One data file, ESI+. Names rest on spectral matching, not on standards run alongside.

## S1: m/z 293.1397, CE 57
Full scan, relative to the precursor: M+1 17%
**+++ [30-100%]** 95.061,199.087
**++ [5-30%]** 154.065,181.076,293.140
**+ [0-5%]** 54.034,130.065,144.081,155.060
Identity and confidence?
Fragment formulas: 199.087 C12H11N2O+, 181.076 C12H9N2+, 154.065 C11H8N+, 95.061 C5H7N2+. Likely formula C17H16N4O ([M+H]+, ion C17H17N4O+). Likely class: Indoles and derivatives. Eluted at 1.3 min.

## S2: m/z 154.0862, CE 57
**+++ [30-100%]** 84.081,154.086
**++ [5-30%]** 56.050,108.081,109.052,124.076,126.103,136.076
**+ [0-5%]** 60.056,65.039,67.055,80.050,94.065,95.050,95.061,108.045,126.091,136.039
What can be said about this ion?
Peaks explained: 136.076 C8H10NO+, 124.076 C7H10NO+, 108.081 C7H10N+, 84.081 C5H10N+. Ion formula C8H12NO2+; adduct and structure open. Eluted at 1.6 min.

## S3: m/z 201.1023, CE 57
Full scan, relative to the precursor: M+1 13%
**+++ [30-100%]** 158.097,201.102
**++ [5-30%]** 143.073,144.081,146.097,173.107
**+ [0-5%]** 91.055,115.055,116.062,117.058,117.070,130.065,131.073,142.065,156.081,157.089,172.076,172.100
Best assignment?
Fragments: 173.107 C11H13N2+, 158.097 C11H12N+. Ion formula C12H13N2O+; adduct and structure open. Likely class: Indoles and derivatives. Eluted at 1.6 min.

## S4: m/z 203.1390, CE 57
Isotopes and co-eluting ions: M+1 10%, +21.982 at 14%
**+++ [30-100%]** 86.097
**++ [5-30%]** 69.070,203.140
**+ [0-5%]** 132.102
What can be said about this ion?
Likely formula C9H18N2O3 ([M+H]+, ion C9H19N2O3+). Likely class: Carboxylic acids and derivatives. Eluted at 2.6 min.
Candidates for C9H18N2O3 [M+H]+, with the chance of each: Ala-Ile, CCC(C)C(NC(=O)C(C)N)C(=O)O: 0.24; Ala-Leu, CC(C)CC(NC(=O)C(C)N)C(=O)O: 0.04; something else: 0.72

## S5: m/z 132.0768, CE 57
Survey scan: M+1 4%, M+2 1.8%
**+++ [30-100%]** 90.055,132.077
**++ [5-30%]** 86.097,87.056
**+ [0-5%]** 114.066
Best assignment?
Fragments: 90.055 C3H8NO2+, 87.056 C3H7N2O+. [M+H]+, C4H9N3O2, CN(CC(=O)O)C(=N)N, Creatine [level 2]. Class: Organic acids and derivatives / Carboxylic acids and derivatives. Eluted at 2.6 min.

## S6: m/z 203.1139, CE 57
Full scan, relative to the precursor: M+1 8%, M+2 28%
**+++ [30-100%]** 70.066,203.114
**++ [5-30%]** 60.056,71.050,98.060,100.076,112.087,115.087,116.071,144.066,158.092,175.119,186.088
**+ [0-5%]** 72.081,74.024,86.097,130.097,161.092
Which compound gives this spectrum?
Ion formula C7H15N4O3+; adduct and structure open. Likely class: Carboxylic acids and derivatives. Eluted at 2.7 min.

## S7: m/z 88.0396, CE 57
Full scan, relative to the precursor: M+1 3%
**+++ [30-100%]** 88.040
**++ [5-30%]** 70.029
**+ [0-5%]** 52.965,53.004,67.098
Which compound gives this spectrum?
Ion formula C3H6NO2+; adduct and structure open. May be an in-source fragment. Eluted at 2.9 min.

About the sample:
Mass spectrometer: Thermo Q Exactive HF hybrid Orbitrap
Preparation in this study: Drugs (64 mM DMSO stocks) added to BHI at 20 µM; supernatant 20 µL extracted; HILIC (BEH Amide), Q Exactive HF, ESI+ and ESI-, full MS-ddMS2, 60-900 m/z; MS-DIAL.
Dose: 20 µM
Run type: medium control
Material: bacterial growth medium
Medium: Brain Heart Infusion
Treatment: Alosetronmonohydrochloride
Dataset: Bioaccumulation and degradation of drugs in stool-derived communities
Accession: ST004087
